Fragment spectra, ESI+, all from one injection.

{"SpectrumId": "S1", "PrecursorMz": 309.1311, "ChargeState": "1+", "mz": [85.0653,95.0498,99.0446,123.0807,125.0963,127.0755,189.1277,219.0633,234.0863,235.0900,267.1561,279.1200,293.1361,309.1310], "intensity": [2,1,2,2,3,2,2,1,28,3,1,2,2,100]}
Likely formula C14H22O6 ([M+Na]+, ion C14H22NaO6+). Likely class: Benzene and substituted derivatives. RT 156 s.
Structure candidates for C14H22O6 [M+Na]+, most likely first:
COc1cc(CCCO)cc(OC)c1OC(CO)CO, p=34%
something else, p=66%
Fragment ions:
309.1310 precursor
234.0863 C11H15NaO4+•
219.0633 C10H12NaO4+
189.1277 C13H17O+
127.0755 C7H11O2+
125.0963 C8H13O+
123.0807 C8H11O+
99.0446 C5H7O2+
95.0498 C6H7O+
85.0653 C5H9O+

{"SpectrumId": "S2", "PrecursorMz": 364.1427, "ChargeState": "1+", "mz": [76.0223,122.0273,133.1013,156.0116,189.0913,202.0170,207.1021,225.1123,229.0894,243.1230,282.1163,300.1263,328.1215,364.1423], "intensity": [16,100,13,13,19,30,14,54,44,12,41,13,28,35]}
Likely formula C15H25NO7S ([M+H]+, ion C15H26NO7S+). Likely class: Carboxylic acids and derivatives. RT 162 s.
Fragment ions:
364.1423 precursor
328.1215 C15H22NO5S+
282.1163 C14H20NO3S+
243.1230 C12H19O5+
229.0894 C11H17O3S+
225.1123 C12H17O4+
207.1021 C12H15O3+
202.0170 C7H8NO4S+
189.0913 C12H13O2+
156.0116 C6H6NO2S+
133.1013 C10H13+
122.0273 C3H8NO2S+
76.0223 C2H6NS+

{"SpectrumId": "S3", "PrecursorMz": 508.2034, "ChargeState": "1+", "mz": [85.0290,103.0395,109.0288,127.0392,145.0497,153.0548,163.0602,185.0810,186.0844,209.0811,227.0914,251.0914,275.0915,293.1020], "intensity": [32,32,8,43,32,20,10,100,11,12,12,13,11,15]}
Likely formula C21H30O13 ([M+NH4]+, ion C21H34NO13+). Likely class: Saccharolipids. RT 163 s.
Structure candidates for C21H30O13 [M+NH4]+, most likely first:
COc1cc(OC2OC(COC(=O)CC(C)(O)CC(=O)O)C(O)C(O)C2O)cc(OC)c1OC (in silico), p=22%
something else, p=78%
Fragment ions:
275.0915 C15H15O5+
251.0914 C13H15O5+
227.0914 C11H15O5+
209.0811 C11H13O4+
185.0810 C9H13O4+
163.0602 C6H11O5+
153.0548 C8H9O3+
145.0497 C6H9O4+
127.0392 C6H7O3+
109.0288 C6H5O2+
103.0395 C4H7O3+
85.0290 C4H5O2+

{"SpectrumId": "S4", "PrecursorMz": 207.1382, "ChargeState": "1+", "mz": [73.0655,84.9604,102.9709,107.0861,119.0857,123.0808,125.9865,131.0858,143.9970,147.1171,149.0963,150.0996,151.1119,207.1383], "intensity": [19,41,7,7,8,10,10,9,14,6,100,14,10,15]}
Ion formula C13H19O2+; adduct and structure open. May be an in-source fragment. RT 164 s.
Fragment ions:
207.1383 precursor
151.1119 C10H15O+
149.0963 C10H13O+
147.1171 C11H15+
131.0858 C10H11+
123.0808 C8H11O+
119.0857 C9H11+
107.0861 C8H11+
73.0655 C4H9O+

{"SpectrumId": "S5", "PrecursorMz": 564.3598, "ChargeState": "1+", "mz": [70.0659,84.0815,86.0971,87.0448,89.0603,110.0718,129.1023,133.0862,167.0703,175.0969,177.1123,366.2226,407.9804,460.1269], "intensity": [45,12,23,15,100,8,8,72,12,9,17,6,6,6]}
Ion formula C24H54NO13+; adduct and structure open. Likely class: Organooxygen compounds. RT 164 s.
Fragment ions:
177.1123 C8H17O4+
175.0969 C8H15O4+
167.0703 C9H11O3+
133.0862 C6H13O3+
89.0603 C4H9O2+
87.0448 C4H7O2+

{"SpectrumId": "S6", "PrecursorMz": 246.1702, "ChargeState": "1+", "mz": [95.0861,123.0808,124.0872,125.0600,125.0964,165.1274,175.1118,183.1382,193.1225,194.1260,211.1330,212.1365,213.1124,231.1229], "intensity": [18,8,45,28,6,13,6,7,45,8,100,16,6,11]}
Likely formula C12H20O4 ([M+NH4]+, ion C12H24NO4+). RT 166 s.
Fragment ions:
211.1330 C12H19O3+
193.1225 C12H17O2+
183.1382 C11H19O2+
175.1118 C12H15O+
165.1274 C11H17O+
125.0964 C8H13O+
125.0600 C7H9O2+
123.0808 C8H11O+
95.0861 C7H11+

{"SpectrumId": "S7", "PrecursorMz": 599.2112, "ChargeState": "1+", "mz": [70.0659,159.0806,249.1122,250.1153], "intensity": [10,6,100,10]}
Unassigned. RT 167 s.

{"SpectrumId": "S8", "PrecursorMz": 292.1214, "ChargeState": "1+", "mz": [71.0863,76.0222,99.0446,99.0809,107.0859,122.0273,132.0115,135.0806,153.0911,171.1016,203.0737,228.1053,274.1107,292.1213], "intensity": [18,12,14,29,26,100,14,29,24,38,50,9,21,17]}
Likely formula C12H21NO5S ([M+H]+, ion C12H22NO5S+). Likely class: Carboxylic acids and derivatives. RT 167 s.
Fragment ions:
292.1213 precursor
274.1107 C12H20NO4S+
228.1053 C11H18NO2S+
203.0737 C9H15O3S+
171.1016 C9H15O3+
153.0911 C9H13O2+
135.0806 C9H11O+
132.0115 C4H6NO2S+
122.0273 C3H8NO2S+
107.0859 C8H11+
99.0809 C6H11O+
99.0446 C5H7O2+
76.0222 C2H6NS+
71.0863 C5H11+

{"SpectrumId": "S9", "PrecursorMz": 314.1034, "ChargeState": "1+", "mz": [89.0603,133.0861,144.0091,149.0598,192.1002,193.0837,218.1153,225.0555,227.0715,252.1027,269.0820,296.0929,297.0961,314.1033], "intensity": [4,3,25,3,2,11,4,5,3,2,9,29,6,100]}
Likely formula C12H21NO5S ([M+Na]+, ion C12H21NNaO5S+). Likely class: Carboxylic acids and derivatives. RT 167 s.
Fragment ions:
314.1033 precursor
296.0929 C12H19NNaO4S+
269.0820 C11H18NaO4S+
227.0715 C9H16NaO3S+
225.0555 C9H14NaO3S+
218.1153 C11H17NNaO2+
193.0837 C9H14NaO3+
192.1002 C9H15NNaO2+
149.0598 C9H9O2+
133.0861 C6H13O3+
89.0603 C4H9O2+

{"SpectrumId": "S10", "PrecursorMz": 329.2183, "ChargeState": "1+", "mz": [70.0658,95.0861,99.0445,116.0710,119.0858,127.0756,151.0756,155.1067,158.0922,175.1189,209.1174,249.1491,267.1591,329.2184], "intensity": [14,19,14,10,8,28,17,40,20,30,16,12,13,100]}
Likely formula C15H28N4O4 ([M+H]+, ion C15H29N4O4+). Likely class: Carboxylic acids and derivatives. RT 167 s.
Fragment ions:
329.2184 precursor
209.1174 C12H17O3+
175.1189 C6H15N4O2+
158.0922 C6H12N3O2+
155.1067 C9H15O2+
151.0756 C9H11O2+
127.0756 C7H11O2+
119.0858 C9H11+
116.0710 C5H10NO2+
99.0445 C5H7O2+
95.0861 C7H11+
70.0658 C4H8N+

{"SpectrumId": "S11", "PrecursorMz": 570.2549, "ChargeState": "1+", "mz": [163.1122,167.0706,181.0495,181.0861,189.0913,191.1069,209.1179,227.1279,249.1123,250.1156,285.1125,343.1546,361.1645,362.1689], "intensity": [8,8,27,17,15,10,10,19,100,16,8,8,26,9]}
Likely formula C27H36O12 ([M+NH4]+, ion C27H40NO12+). RT 168 s.
Fragment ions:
343.1546 C20H23O5+
285.1125 C17H17O4+
249.1123 C14H17O4+
227.1279 C12H19O4+
209.1179 C12H17O3+
191.1069 C12H15O2+
189.0913 C12H13O2+
181.0861 C10H13O3+
181.0495 C9H9O4+
167.0706 C9H11O3+
163.1122 C11H15O+

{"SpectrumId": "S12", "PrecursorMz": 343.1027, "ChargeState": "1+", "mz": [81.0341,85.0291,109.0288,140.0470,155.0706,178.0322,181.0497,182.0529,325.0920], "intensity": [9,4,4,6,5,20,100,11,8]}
Ion formula C15H19O9+; adduct and structure open. RT 168 s.
Fragment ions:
325.0920 C15H17O8+
181.0497 C9H9O4+
155.0706 C8H11O3+
109.0288 C6H5O2+
85.0291 C4H5O2+
81.0341 C5H5O+

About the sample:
Species: Homo sapiens
MS platform: Q Exactive
Study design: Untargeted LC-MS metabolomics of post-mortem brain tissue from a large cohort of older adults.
Sample metadata: material: brain tissue
Title: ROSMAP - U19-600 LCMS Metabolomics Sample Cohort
